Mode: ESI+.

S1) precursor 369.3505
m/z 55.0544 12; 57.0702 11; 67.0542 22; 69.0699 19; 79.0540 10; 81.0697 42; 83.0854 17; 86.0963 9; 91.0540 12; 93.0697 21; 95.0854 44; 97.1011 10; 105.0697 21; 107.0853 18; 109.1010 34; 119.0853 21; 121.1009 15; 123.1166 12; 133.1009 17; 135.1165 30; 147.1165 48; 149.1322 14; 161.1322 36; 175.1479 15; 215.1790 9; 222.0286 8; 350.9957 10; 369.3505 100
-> Formula only (level 4): ion C27H45+; adduct uncertain. Retention 0.4 min.
Peaks: 55.0544 C4H7+; 57.0702 C4H9+; 67.0542 C5H7+; 69.0699 C5H9+; 79.0540 C6H7+; 81.0697 C6H9+; 83.0854 C6H11+; 91.0540 C7H7+; 93.0697 C7H9+; 95.0854 C7H11+; 97.1011 C7H13+; 105.0697 C8H9+; 107.0853 C8H11+; 109.1010 C8H13+; 119.0853 C9H11+; 121.1009 C9H13+; 123.1166 C9H15+; 133.1009 C10H13+; 135.1165 C10H15+; 147.1165 C11H15+; 149.1322 C11H17+; 161.1322 C12H17+; 175.1479 C13H19+; 215.1790 C16H23+; 369.3505 C27H45+ precursor

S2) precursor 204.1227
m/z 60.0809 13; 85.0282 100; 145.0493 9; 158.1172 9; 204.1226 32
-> Composition C9H18NO4+; not identified further. Class: Carboxylic acids and derivatives. Estimated probability 1.00. Retention 0.5 min.
Peaks: 60.0809 C3H10N+; 85.0282 C4H5O2+; 145.0493 C6H9O4+; 158.1172 C8H16NO2+; 204.1226 C9H18NO4+ precursor

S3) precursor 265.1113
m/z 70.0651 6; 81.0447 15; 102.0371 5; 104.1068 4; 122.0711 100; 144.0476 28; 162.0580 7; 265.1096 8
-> Composition C12H17N4OS+; not identified further. Class: Diazines. Estimated probability 1.00. Retention 0.5 min.
Peaks: 70.0651 C4H8N+; 81.0447 C4H5N2+; 102.0371 C4H8NS+; 122.0711 C6H8N3+; 144.0476 C6H10NOS+; 265.1096 C12H17N4OS+ precursor

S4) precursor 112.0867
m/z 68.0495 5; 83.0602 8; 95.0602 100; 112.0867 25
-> [M+H]+ of C5H9N3: Histamine, NCCc1c[nH]cn1. Estimated probability 0.97. Retention 0.5 min.
Peaks: 68.0495 C4H6N+; 83.0602 C4H7N2+; 95.0602 C5H7N2+; 112.0867 C5H10N3+ precursor
Possible structures for C5H9N3 [M+H]+ (probability): 0.97 Histamine, NCCc1c[nH]cn1; 0.03 none of these

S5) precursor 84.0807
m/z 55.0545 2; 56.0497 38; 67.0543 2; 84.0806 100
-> Composition C5H10N+; not identified further. Estimated probability 1.00. Retention 0.5 min.
Peaks: 55.0545 C4H7+; 56.0497 C3H6N+; 67.0543 C5H7+; 84.0806 C5H10N+ precursor

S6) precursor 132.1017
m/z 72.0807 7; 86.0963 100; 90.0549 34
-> C6H14NO2+; most likely C6H13NO2 as [M+H]+. No structure assigned. Class: Carboxylic acids and derivatives. Estimated probability 0.97. Retention 0.5 min.
Peaks: 72.0807 C4H10N+; 86.0963 C5H12N+; 90.0549 C3H8NO2+
Possible structures for C6H13NO2 [M+H]+ (probability): 0.47 Leucine, CC(C)CC(N)C(=O)O; 0.06 Isoleucine, CCC(C)C(N)C(=O)O; 0.47 none of these

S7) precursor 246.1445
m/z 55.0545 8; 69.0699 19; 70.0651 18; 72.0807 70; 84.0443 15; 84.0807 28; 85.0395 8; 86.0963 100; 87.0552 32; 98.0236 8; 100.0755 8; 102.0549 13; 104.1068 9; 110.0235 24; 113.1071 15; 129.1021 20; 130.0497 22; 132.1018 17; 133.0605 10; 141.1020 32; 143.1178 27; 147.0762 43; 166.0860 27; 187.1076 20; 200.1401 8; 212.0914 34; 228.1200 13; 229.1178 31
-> C10H20N3O4+; most likely C10H19N3O4 as [M+H]+. No structure assigned. Class: Carboxylic acids and derivatives. Estimated probability 0.95. Retention 0.5 min.
Peaks: 55.0545 C4H7+; 69.0699 C5H9+; 70.0651 C4H8N+; 72.0807 C4H10N+; 84.0443 C4H6NO+; 84.0807 C5H10N+; 85.0395 C3H5N2O+; 86.0963 C5H12N+; 87.0552 C3H7N2O+; 98.0236 C4H4NO2+; 100.0755 C5H10NO+; 102.0549 C4H8NO2+; 104.1068 C5H14NO+; 110.0235 C5H4NO2+; 113.1071 C6H13N2+; 129.1021 C6H13N2O+; 130.0497 C5H8NO3+; 132.1018 C6H14NO2+; 133.0605 C4H9N2O3+; 141.1020 C7H13N2O+; 143.1178 C7H15N2O+; 147.0762 C5H11N2O3+; 166.0860 C9H12NO2+; 187.1076 C8H15N2O3+; 229.1178 C10H17N2O4+

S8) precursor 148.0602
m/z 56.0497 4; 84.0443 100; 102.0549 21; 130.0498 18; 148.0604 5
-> Neutral formula C5H9NO4 ([M+H]+); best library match glutamic acid, SMILES NC(CCC(=O)O)C(=O)O. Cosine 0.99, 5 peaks. Retention 0.5 min.
Peaks: 56.0497 C3H6N+; 84.0443 C4H6NO+; 102.0549 C4H8NO2+; 130.0498 C5H8NO3+; 148.0604 C5H10NO4+ precursor

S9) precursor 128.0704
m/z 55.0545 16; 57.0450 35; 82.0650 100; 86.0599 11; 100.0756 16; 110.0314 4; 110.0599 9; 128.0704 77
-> Composition C6H10NO2+; not identified further. Estimated probability 1.00. Retention 0.6 min.
Peaks: 55.0545 C4H7+; 82.0650 C5H8N+; 86.0599 C4H8NO+; 100.0756 C5H10NO+; 110.0599 C6H8NO+; 128.0704 C6H10NO2+ precursor

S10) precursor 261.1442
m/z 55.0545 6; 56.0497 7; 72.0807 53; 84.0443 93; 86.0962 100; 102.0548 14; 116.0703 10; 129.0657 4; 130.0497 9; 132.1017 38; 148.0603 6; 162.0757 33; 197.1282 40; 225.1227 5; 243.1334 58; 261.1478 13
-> C11H21N2O5+; most likely C11H20N2O5 as [M+H]+. No structure assigned. Class: Carboxylic acids and derivatives. Estimated probability 0.99. Retention 0.6 min.
Peaks: 55.0545 C4H7+; 56.0497 C3H6N+; 72.0807 C4H10N+; 84.0443 C4H6NO+; 86.0962 C5H12N+; 102.0548 C4H8NO2+; 116.0703 C5H10NO2+; 129.0657 C5H9N2O2+; 130.0497 C5H8NO3+; 132.1017 C6H14NO2+; 148.0603 C5H10NO4+; 162.0757 C6H12NO4+; 197.1282 C10H17N2O2+; 225.1227 C11H17N2O3+; 243.1334 C11H19N2O4+
Possible structures for C11H20N2O5 [M+H]+ (probability): 0.10 glutamylisoleucine, CCC(C)C(NC(=O)C(N)CCC(=O)O)C(=O)O; 0.07 Glu-Leu, CC(C)CC(NC(=O)C(N)CCC(=O)O)C(=O)O; 0.83 none of these

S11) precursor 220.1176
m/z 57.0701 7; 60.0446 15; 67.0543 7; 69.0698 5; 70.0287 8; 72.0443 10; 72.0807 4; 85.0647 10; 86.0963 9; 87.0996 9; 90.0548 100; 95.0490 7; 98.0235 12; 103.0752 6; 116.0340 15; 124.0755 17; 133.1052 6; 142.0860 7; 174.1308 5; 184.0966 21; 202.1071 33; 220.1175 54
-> Neutral formula C9H17NO5 ([M+H]+); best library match pantothenic acid, SMILES CC(C)(CO)C(O)C(=O)NCCC(=O)O. A positional isomer or stereoisomer could give the same spectrum. Retention 0.6 min.
Peaks: 57.0701 C4H9+; 67.0543 C5H7+; 69.0698 C5H9+; 70.0287 C3H4NO+; 72.0443 C3H6NO+; 85.0647 C5H9O+; 86.0963 C5H12N+; 90.0548 C3H8NO2+; 95.0490 C6H7O+; 98.0235 C4H4NO2+; 103.0752 C5H11O2+ (*C(O)C(C)(C)CO); 116.0340 C4H6NO3+ (*C(=O)NCCC(=O)O); 124.0755 C7H10NO+; 142.0860 C7H12NO2+; 184.0966 C9H14NO3+; 202.1071 C9H16NO4+; 220.1175 C9H18NO5+ precursor

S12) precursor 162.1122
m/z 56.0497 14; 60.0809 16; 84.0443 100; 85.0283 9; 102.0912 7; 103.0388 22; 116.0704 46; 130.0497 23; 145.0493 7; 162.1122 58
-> Composition C7H16NO3+; not identified further. Class: Organonitrogen compounds. Estimated probability 1.00. Retention 0.6 min.
Peaks: 56.0497 C3H6N+; 60.0809 C3H10N+; 84.0443 C4H6NO+; 85.0283 C4H5O2+; 102.0912 C5H12NO+; 103.0388 C4H7O3+; 116.0704 C5H10NO2+; 162.1122 C7H16NO3+ precursor

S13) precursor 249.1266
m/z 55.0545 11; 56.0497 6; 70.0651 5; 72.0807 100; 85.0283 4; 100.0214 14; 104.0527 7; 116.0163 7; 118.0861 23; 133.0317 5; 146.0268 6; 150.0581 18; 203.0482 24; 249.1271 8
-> Level 3: C10H20N2O3S | [M+H]+ | CSCCC(NC(=O)C(N)C(C)C)C(=O)O or isomer. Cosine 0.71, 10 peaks. Retention 0.6 min.
Peaks: 55.0545 C4H7+; 56.0497 C3H6N+; 70.0651 C4H8N+; 72.0807 C4H10N+; 104.0527 C4H10NS+; 133.0317 C5H9O2S+; 150.0581 C5H12NO2S+; 249.1271 C10H21N2O3S+ precursor

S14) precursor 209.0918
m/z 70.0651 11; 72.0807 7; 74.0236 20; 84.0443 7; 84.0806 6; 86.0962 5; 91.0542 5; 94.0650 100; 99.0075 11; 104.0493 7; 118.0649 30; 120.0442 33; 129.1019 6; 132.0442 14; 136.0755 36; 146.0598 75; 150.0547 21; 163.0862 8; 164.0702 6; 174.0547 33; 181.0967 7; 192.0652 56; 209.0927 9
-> Level 2: Kynurenine | C10H12N2O3 | [M+H]+ | Nc1ccccc1C(=O)CC(N)C(=O)O. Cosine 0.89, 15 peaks. Retention 0.6 min.
Peaks: 74.0236 C2H4NO2+; 94.0650 C6H8N+ (*c1ccccc1N); 99.0075 C4H3O3+; 104.0493 C7H6N+; 118.0649 C8H8N+; 120.0442 C7H6NO+ (*C(=O)c1ccccc1N); 132.0442 C8H6NO+; 136.0755 C8H10NO+ (*CC(=O)c1ccccc1N); 146.0598 C9H8NO+; 150.0547 C8H8NO2+; 163.0862 C9H11N2O+; 164.0702 C9H10NO2+; 174.0547 C10H8NO2+; 192.0652 C10H10NO3+; 209.0927 C10H13N2O3+ precursor

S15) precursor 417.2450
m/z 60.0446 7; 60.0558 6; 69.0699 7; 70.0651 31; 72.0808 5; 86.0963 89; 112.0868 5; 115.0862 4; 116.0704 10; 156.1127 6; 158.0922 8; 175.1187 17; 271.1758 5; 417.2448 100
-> C17H33N6O6+; most likely C17H32N6O6 as [M+H]+. No structure assigned. Estimated probability 1.00. Retention 0.7 min.
Peaks: 60.0446 C2H6NO+; 69.0699 C5H9+; 70.0651 C4H8N+; 72.0808 C4H10N+; 86.0963 C5H12N+; 112.0868 C5H10N3+; 115.0862 C5H11N2O+; 116.0704 C5H10NO2+; 156.1127 C7H14N3O+; 158.0922 C6H12N3O2+; 175.1187 C6H15N4O2+; 271.1758 C12H23N4O3+; 417.2448 C17H33N6O6+ precursor

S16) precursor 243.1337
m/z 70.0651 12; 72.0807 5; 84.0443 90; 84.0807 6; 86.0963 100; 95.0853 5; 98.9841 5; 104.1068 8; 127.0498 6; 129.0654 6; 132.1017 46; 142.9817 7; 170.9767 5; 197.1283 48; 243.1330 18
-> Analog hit: Pyroglutamylvaline | CC(C)C(NC(=O)C1CCC(=O)N1)C(=O)O | [M+H]+ | delta +14.0157 | +CH2. That gives C11H18N2O4 ([M+H]+). The scaffold is a hypothesis. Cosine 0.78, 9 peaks. Co-elutes with S10, which gives this ion as a fragment: possibly formed in the source. Retention 0.7 min.
Peaks: 70.0651 C4H8N+; 72.0807 C4H10N+; 84.0443 C4H6NO+; 84.0807 C5H10N+; 86.0963 C5H12N+; 129.0654 C5H9N2O2+; 132.1017 C6H14NO2+; 197.1283 C10H17N2O2+; 243.1330 C11H19N2O4+ precursor

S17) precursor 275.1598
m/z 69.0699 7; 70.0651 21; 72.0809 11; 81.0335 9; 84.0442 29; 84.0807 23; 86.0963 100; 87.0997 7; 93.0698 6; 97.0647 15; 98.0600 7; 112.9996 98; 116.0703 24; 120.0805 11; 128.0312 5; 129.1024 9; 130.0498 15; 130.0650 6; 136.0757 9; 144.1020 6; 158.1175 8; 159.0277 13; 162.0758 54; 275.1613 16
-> C12H23N2O5+; most likely C12H22N2O5 as [M+H]+. No structure assigned. Class: Carboxylic acids and derivatives. Estimated probability 0.99. Retention 0.7 min.
Peaks: 69.0699 C5H9+; 70.0651 C4H8N+; 72.0809 C4H10N+; 81.0335 C5H5O+; 84.0442 C4H6NO+; 84.0807 C5H10N+; 86.0963 C5H12N+; 93.0698 C7H9+; 97.0647 C6H9O+; 98.0600 C5H8NO+; 116.0703 C5H10NO2+; 120.0805 C8H10N+; 129.1024 C6H13N2O+; 130.0498 C5H8NO3+; 130.0650 C9H8N+; 136.0757 C8H10NO+; 144.1020 C7H14NO2+; 158.1175 C8H16NO2+; 159.0277 C6H7O5+; 162.0758 C6H12NO4+; 275.1613 C12H23N2O5+ precursor

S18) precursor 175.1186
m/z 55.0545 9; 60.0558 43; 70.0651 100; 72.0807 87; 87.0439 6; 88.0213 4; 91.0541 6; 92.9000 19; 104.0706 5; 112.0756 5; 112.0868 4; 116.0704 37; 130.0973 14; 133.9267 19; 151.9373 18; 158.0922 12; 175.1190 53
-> C6H14N4O2, [M+H]+: Arginine or an isomer (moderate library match). N=C(N)NCCCC(N)C(=O)O. Belongs to Organic acids and derivatives > Carboxylic acids and derivatives. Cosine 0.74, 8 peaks. Possibly an in-source product of S15. Retention 0.7 min.
Peaks: 70.0651 C4H8N+; 72.0807 C4H10N+; 112.0868 C5H10N3+; 116.0704 C5H10NO2+; 130.0973 C5H12N3O+; 158.0922 C6H12N3O2+; 175.1190 C6H15N4O2+ precursor

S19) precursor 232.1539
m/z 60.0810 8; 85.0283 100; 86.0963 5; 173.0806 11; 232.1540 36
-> Fragments are those of a acylcarnitine. Mass fits CAR 4:0, C11H21NO4, as [M+H]+. Retention 0.7 min.
Peaks: 60.0810 C3H10N+; 85.0283 C4H5O2+; 86.0963 C5H12N+; 173.0806 C8H13O4+; 232.1540 C11H22NO4+ precursor

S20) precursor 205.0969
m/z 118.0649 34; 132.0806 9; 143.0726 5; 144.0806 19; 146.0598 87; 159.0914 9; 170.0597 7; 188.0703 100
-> [M+H]+ of Tryptophan (C11H12N2O2); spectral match. NC(Cc1c[nH]c2ccccc12)C(=O)O. Class: Organoheterocyclic compounds > Indoles and derivatives. Retention 0.7 min.
Peaks: 118.0649 C8H8N+ (*c1c[nH]c2ccccc12); 132.0806 C9H10N+ (*Cc1c[nH]c2ccccc12); 144.0806 C10H10N+; 146.0598 C9H8NO+; 159.0914 C10H11N2+ tryptophan immonium; 170.0597 C11H8NO+; 188.0703 C11H10NO2+

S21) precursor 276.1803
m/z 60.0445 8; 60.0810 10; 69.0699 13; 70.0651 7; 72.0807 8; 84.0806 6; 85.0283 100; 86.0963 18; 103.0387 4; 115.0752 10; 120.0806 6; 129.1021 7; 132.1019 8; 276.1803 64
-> [M+H]+ of CAR 6:0;O, C13H25NO5 (rule-based lipid annotation). The places of the oxygens and of any double bond are not determined. Retention 0.7 min.
Peaks: 60.0445 C2H6NO+; 60.0810 C3H10N+; 69.0699 C5H9+; 70.0651 C4H8N+; 72.0807 C4H10N+; 84.0806 C5H10N+; 85.0283 C4H5O2+; 86.0963 C5H12N+; 103.0387 C4H7O3+; 115.0752 C6H11O2+; 120.0806 C8H10N+; 132.1019 C6H14NO2+; 276.1803 C13H26NO5+ precursor

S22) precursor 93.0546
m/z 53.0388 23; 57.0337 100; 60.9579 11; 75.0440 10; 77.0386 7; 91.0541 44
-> C3H9O3+; most likely C3H8O3 as [M+H]+. No structure assigned. Estimated probability 1.00. Retention 0.7 min.
Peaks: 57.0337 C3H5O+; 75.0440 C3H7O2+
Possible structures for C3H8O3 [M+H]+ (probability): 0.62 Glycerol, OCC(O)CO; 0.38 none of these

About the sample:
Organism or sample type: Mus musculus
MS platform: Q Exactive
Preparation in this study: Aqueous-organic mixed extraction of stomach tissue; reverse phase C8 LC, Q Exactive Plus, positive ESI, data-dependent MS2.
Sample: material: stomach tissue; health: Chagas disease (infected); stomach position: middle; time: 12 days; method: C8 reverse phase, positive ESI, Q Exactive Plus, ddMS2
Title: Mice GIMap Stomach Positive
